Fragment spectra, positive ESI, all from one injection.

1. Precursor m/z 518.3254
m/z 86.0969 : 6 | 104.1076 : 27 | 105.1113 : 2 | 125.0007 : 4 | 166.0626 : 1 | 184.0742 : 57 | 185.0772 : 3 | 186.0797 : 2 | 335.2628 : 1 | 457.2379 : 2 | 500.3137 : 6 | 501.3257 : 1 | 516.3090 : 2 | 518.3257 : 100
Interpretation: Fragments are those of a lysophosphatidylcholine. Mass fits LPC 18:3, C26H48NO7P, as [M+H]+. Retention time: 395 s.
Peak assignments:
  m/z 86.0969 C5H12N+
  m/z 104.1076 C5H14NO+
  m/z 125.0007 C2H6O4P+
  m/z 184.0742 C5H15NO4P+
  m/z 500.3137 C26H47NO6P+
  m/z 518.3257 C26H49NO7P+ precursor

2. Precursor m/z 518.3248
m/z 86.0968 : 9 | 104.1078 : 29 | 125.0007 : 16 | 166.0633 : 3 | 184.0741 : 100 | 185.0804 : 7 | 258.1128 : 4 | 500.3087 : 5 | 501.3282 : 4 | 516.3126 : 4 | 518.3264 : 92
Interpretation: lysophosphatidylcholine; LPC 18:3; C26H48NO7P; [M+H]+. Retention time: 399 s.
Peak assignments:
  m/z 86.0968 C5H12N+
  m/z 104.1078 C5H14NO+
  m/z 125.0007 C2H6O4P+
  m/z 184.0741 C5H15NO4P+
  m/z 518.3264 C26H49NO7P+ precursor

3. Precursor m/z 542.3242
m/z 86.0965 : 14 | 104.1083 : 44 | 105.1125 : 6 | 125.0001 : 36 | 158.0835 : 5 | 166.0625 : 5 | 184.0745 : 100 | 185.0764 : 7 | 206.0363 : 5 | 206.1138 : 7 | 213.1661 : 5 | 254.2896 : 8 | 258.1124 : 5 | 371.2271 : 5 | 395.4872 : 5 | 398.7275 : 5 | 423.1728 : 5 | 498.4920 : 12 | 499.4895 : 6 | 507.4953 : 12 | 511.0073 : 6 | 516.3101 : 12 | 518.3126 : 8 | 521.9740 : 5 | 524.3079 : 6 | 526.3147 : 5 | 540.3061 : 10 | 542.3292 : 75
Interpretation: lysophosphatidylcholine; LPC 20:5; C28H48NO7P; [M+H]+. Retention time: 401 s.
Peak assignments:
  m/z 86.0965 C5H12N+
  m/z 104.1083 C5H14NO+
  m/z 125.0001 C2H6O4P+
  m/z 166.0625 C5H13NO3P+
  m/z 184.0745 C5H15NO4P+
  m/z 213.1661 C16H21+
  m/z 516.3101 C26H47NO7P+
  m/z 542.3292 C28H49NO7P+ precursor

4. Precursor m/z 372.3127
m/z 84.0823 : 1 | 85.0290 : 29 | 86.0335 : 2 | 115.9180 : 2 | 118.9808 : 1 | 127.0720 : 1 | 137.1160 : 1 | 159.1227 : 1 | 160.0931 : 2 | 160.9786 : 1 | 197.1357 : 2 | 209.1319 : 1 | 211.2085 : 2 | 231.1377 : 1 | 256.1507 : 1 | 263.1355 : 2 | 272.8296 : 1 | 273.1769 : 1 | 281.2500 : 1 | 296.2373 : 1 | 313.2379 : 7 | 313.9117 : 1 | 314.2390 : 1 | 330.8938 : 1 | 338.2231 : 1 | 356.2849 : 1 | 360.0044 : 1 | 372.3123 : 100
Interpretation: Ion formula C21H42NO4+; adduct and structure open. Likely class: Fatty Acyls. Retention time: 406 s.
Peak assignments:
  m/z 85.0290 C4H5O2+
  m/z 281.2500 C18H33O2+
  m/z 313.2379 C18H33O4+
  m/z 372.3123 C21H42NO4+ precursor

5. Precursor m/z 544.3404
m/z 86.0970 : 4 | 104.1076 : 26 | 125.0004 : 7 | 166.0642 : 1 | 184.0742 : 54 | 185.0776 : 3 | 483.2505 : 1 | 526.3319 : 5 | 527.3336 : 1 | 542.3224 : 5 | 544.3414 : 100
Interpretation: Level 3: LPC 20:4 | C28H50NO7P | [M+H]+. Retention time: 424 s.
Peak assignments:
  m/z 86.0970 C5H12N+
  m/z 104.1076 C5H14NO+
  m/z 125.0004 C2H6O4P+
  m/z 184.0742 C5H15NO4P+
  m/z 526.3319 C28H49NO6P+
  m/z 544.3414 C28H51NO7P+ precursor

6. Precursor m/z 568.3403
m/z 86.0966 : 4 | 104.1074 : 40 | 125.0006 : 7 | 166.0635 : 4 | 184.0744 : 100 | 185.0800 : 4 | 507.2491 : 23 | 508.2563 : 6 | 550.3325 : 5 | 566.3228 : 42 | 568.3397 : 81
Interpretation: lysophosphatidylcholine; LPC 22:6; C30H50NO7P; [M+H]+. The chain is known only by its carbons and double bonds. Retention time: 425 s.
Peak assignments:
  m/z 86.0966 C5H12N+
  m/z 104.1074 C5H14NO+
  m/z 125.0006 C2H6O4P+
  m/z 166.0635 C5H13NO3P+
  m/z 184.0744 C5H15NO4P+
  m/z 550.3325 C30H49NO6P+
  m/z 568.3397 C30H51NO7P+ precursor

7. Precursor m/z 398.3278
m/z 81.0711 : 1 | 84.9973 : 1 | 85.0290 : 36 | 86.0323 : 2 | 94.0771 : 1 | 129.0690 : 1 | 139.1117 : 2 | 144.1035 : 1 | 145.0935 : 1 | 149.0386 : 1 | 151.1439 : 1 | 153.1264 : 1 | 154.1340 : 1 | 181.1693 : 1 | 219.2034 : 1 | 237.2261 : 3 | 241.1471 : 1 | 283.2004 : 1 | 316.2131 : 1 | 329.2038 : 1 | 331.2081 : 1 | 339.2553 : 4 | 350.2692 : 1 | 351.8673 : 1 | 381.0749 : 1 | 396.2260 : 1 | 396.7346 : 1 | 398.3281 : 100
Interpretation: Level 3: CAR 16:1 | C23H43NO4 | [M+H]+. Retention time: 425 s.
Peak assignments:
  m/z 85.0290 C4H5O2+
  m/z 139.1117 C9H15O+
  m/z 339.2553 C20H35O4+
  m/z 398.3281 C23H44NO4+ precursor

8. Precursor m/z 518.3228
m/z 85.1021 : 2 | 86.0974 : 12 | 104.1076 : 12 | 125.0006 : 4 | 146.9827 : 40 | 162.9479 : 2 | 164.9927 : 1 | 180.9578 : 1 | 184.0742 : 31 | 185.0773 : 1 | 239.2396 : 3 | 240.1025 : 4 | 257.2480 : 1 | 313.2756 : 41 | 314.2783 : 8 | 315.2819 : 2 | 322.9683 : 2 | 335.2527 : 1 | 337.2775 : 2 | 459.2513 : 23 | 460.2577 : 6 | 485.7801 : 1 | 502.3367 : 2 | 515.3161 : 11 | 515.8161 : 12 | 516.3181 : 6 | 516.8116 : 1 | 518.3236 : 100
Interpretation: [M+Na]+ of LPC 16:0, C24H50NO7P. Retention time: 428 s.
Peak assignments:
  m/z 86.0974 C5H12N+
  m/z 104.1076 C5H14NO+
  m/z 146.9827 C2H5NaO4P+
  m/z 239.2396 C16H31O+
  m/z 313.2756 C19H37O3+
  m/z 337.2775 C21H37O3+
  m/z 459.2513 C21H41NaO7P+

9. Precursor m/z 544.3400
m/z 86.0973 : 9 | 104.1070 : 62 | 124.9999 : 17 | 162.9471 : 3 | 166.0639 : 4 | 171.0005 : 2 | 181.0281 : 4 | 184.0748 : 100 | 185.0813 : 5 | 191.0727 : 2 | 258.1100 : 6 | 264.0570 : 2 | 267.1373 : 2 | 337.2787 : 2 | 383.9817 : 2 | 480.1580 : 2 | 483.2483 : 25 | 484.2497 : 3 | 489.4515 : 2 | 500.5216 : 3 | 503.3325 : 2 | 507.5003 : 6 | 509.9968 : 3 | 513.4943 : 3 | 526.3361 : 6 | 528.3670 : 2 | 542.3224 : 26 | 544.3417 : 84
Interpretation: Lipid: LPC 20:4 (C28H50NO7P, [M+H]+). Retention time: 430 s.
Peak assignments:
  m/z 86.0973 C5H12N+
  m/z 104.1070 C5H14NO+
  m/z 124.9999 C2H6O4P+
  m/z 166.0639 C5H13NO3P+
  m/z 184.0748 C5H15NO4P+
  m/z 185.0813 C9H13O4+
  m/z 258.1100 C8H21NO6P+
  m/z 544.3417 C28H51NO7P+ precursor

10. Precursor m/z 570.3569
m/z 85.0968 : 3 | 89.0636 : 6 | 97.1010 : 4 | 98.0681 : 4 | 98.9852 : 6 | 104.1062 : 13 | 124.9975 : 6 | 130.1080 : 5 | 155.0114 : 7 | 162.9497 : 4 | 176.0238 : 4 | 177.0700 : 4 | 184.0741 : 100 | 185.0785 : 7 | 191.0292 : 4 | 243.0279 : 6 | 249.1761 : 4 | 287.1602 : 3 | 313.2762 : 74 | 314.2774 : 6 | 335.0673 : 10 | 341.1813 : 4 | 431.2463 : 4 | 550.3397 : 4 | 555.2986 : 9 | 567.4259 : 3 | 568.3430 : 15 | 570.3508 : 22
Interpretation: LPC 22:5, C30H52NO7P, [M+H]+; lysophosphatidylcholine by its class-specific fragments. Retention time: 430 s.
Peak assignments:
  m/z 97.1010 C7H13+
  m/z 98.9852 H4O4P+
  m/z 104.1062 C5H14NO+
  m/z 155.0114 C3H8O5P+
  m/z 177.0700 C14H9+
  m/z 184.0741 C5H15NO4P+
  m/z 313.2762 C19H37O3+

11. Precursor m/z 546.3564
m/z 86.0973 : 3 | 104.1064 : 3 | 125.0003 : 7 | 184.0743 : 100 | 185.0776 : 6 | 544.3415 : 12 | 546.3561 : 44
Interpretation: [M+H]+ of LPC 20:3, C28H52NO7P (rule-based lipid annotation). Retention time: 432 s.
Peak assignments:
  m/z 125.0003 C2H6O4P+
  m/z 184.0743 C5H15NO4P+
  m/z 546.3561 C28H53NO7P+ precursor

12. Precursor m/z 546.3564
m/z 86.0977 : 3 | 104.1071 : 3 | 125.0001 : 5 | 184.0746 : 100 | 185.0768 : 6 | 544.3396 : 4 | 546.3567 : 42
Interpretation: [M+H]+ of LPC 20:3, C28H52NO7P (rule-based lipid annotation). Retention time: 433 s.
Peak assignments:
  m/z 125.0001 C2H6O4P+
  m/z 184.0746 C5H15NO4P+
  m/z 546.3567 C28H53NO7P+ precursor

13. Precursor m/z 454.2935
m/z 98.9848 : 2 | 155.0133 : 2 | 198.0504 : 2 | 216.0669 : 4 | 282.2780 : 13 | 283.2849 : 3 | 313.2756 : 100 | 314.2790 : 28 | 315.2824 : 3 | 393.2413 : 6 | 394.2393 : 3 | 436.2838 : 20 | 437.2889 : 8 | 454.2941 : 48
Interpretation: LPE 16:0, C21H44NO7P, [M+H]+; lysophosphatidylethanolamine by its class-specific fragments. Retention time: 433 s.
Peak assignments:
  m/z 282.2780 C18H36NO+
  m/z 313.2756 C19H37O3+
  m/z 393.2413 C19H38O6P+
  m/z 436.2838 C21H43NO6P+
  m/z 454.2941 C21H45NO7P+ precursor

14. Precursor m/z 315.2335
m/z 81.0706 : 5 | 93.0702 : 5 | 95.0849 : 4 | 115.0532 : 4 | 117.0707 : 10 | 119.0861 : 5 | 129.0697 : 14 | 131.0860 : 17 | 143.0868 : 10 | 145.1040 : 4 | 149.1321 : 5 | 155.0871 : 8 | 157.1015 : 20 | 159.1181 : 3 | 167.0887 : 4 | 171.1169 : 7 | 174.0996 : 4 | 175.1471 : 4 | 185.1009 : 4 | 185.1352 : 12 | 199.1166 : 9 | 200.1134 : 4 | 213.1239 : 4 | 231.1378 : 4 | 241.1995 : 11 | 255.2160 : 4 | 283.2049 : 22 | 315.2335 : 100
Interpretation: Ion formula C21H31O2+; adduct and structure open. Retention time: 433 s.
Peak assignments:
  m/z 81.0706 C6H9+
  m/z 93.0702 C7H9+
  m/z 95.0849 C7H11+
  m/z 117.0707 C9H9+
  m/z 119.0861 C9H11+
  m/z 129.0697 C10H9+
  m/z 131.0860 C10H11+
  m/z 143.0868 C11H11+
  m/z 149.1321 C11H17+
  m/z 155.0871 C12H11+
  m/z 157.1015 C12H13+
  m/z 159.1181 C12H15+
  m/z 171.1169 C13H15+
  m/z 231.1378 C15H19O2+
  m/z 283.2049 C20H27O+
  m/z 315.2335 C21H31O2+ precursor

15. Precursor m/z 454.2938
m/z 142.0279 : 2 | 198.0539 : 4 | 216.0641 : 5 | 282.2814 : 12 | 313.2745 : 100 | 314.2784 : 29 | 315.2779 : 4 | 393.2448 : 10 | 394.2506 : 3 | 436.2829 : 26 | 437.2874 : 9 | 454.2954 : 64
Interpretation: Fragments are those of a lysophosphatidylethanolamine. Mass fits LPE 16:0, C21H44NO7P, as [M+H]+. Retention time: 434 s.
Peak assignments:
  m/z 216.0641 C5H15NO6P+
  m/z 282.2814 C18H36NO+
  m/z 313.2745 C19H37O3+
  m/z 393.2448 C19H38O6P+
  m/z 436.2829 C21H43NO6P+
  m/z 454.2954 C21H45NO7P+ precursor

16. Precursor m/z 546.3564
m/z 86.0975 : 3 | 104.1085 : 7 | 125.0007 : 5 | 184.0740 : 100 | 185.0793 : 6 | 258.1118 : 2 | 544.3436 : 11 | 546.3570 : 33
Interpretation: Level 3: LPC 20:3 | C28H52NO7P | [M+H]+. Retention time: 434 s.
Peak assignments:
  m/z 104.1085 C5H14NO+
  m/z 125.0007 C2H6O4P+
  m/z 184.0740 C5H15NO4P+
  m/z 546.3570 C28H53NO7P+ precursor

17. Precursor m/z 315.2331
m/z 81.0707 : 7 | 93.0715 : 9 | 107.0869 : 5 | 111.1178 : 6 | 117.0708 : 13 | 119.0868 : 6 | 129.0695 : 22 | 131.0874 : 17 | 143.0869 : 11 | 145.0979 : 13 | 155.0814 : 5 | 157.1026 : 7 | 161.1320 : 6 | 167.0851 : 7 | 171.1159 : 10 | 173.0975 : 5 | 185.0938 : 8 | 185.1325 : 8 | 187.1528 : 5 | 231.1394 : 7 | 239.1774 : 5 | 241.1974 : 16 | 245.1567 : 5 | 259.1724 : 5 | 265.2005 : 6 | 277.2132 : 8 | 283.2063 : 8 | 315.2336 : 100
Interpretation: Ion formula C21H31O2+; adduct and structure open. Retention time: 434 s.
Peak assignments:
  m/z 81.0707 C6H9+
  m/z 93.0715 C7H9+
  m/z 107.0869 C8H11+
  m/z 111.1178 C8H15+
  m/z 117.0708 C9H9+
  m/z 119.0868 C9H11+
  m/z 129.0695 C10H9+
  m/z 143.0869 C11H11+
  m/z 157.1026 C12H13+
  m/z 161.1320 C12H17+
  m/z 167.0851 C13H11+
  m/z 173.0975 C12H13O+
  m/z 185.1325 C14H17+
  m/z 231.1394 C15H19O2+
  m/z 241.1974 C18H25+
  m/z 259.1724 C17H23O2+
  m/z 283.2063 C20H27O+
  m/z 315.2336 C21H31O2+ precursor

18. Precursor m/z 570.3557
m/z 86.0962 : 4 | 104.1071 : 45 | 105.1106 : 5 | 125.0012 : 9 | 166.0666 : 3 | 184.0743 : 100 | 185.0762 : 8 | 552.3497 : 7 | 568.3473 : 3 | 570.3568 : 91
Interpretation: lysophosphatidylcholine; LPC 22:5; C30H52NO7P; [M+H]+. Retention time: 435 s.
Peak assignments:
  m/z 86.0962 C5H12N+
  m/z 104.1071 C5H14NO+
  m/z 125.0012 C2H6O4P+
  m/z 184.0743 C5H15NO4P+
  m/z 552.3497 C30H51NO6P+
  m/z 570.3568 C30H53NO7P+ precursor

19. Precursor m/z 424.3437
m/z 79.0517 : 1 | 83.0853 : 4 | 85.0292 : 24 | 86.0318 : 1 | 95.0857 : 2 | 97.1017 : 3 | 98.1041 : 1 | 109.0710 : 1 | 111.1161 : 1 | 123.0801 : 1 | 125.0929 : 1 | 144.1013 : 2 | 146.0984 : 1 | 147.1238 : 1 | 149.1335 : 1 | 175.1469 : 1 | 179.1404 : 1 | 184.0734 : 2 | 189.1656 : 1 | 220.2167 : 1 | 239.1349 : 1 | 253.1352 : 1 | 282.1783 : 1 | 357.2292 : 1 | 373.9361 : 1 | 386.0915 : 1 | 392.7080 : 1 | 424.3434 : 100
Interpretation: Ion formula C25H46NO4+; adduct and structure open. Retention time: 443 s.
Peak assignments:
  m/z 83.0853 C6H11+
  m/z 85.0292 C4H5O2+
  m/z 95.0857 C7H11+
  m/z 97.1017 C7H13+
  m/z 144.1013 C7H14NO2+
  m/z 189.1656 C14H21+
  m/z 424.3434 C25H46NO4+ precursor

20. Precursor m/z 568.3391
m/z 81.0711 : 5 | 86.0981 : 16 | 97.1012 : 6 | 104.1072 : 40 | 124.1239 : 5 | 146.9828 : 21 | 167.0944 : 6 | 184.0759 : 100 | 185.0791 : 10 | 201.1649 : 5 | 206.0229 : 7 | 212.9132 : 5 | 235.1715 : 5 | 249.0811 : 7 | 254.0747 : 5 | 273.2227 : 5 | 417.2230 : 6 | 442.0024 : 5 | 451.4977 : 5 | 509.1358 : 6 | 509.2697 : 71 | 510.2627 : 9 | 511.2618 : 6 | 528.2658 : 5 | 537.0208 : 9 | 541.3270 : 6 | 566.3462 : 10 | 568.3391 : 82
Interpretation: Ion formula C28H52NNaO7P+; adduct and structure open. This ion alone may not settle the call. Retention time: 443 s.
Peak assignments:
  m/z 81.0711 C6H9+
  m/z 86.0981 C5H12N+
  m/z 97.1012 C7H13+
  m/z 104.1072 C5H14NO+
  m/z 146.9828 C2H5NaO4P+
  m/z 184.0759 C12H10NO+
  m/z 201.1649 C15H21+
  m/z 235.1715 C15H23O2+
  m/z 273.2227 C19H29O+
  m/z 509.2697 C25H43NaO7P+
  m/z 510.2627 C24H42NNaO7P+
  m/z 541.3270 C27H51NaO7P+
  m/z 568.3391 C28H52NNaO7P+ precursor

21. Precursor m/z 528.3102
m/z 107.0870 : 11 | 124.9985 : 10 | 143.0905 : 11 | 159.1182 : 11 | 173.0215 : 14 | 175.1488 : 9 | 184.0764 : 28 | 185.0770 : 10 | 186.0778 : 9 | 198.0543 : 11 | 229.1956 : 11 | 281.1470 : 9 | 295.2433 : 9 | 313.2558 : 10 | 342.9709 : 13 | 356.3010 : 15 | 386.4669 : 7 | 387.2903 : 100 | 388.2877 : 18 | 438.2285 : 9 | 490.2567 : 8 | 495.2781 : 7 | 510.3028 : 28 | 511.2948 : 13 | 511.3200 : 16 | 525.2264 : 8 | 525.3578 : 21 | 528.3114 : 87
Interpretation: Ion formula C27H47NO7P+; adduct and structure open. Retention time: 445 s.
Peak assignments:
  m/z 107.0870 C8H11+
  m/z 159.1182 C12H15+
  m/z 173.0215 C3H10O6P+
  m/z 175.1488 C13H19+
  m/z 184.0764 C12H10NO+
  m/z 186.0778 C8H12NO4+
  m/z 229.1956 C17H25+
  m/z 313.2558 C22H33O+
  m/z 387.2903 C25H39O3+
  m/z 388.2877 C24H38NO3+
  m/z 510.3028 C27H45NO6P+
  m/z 528.3114 C27H47NO7P+ precursor

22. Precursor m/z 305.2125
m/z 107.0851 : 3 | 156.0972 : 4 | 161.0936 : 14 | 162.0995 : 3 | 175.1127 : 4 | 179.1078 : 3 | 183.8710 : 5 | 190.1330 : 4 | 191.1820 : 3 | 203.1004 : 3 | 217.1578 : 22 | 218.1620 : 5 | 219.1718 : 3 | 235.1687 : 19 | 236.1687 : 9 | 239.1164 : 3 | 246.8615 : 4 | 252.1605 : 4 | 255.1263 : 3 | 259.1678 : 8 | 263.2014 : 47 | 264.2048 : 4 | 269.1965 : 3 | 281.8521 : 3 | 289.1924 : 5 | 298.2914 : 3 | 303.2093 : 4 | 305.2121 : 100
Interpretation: Ion formula C19H29O3+; adduct and structure open. Retention time: 446 s.
Peak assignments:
  m/z 107.0851 C8H11+
  m/z 175.1127 C12H15O+
  m/z 179.1078 C11H15O2+
  m/z 217.1578 C15H21O+
  m/z 235.1687 C15H23O2+
  m/z 263.2014 C17H27O2+
  m/z 305.2121 C19H29O3+ precursor

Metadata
Sample origin: Homo sapiens
Instrument: maXis 4G
Preparation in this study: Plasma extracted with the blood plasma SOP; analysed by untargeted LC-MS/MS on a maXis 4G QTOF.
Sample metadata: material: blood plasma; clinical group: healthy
Dataset: Nobel twin study blood plasma
Tags: blood, serum, twins, NAFLD, Cirrhosis
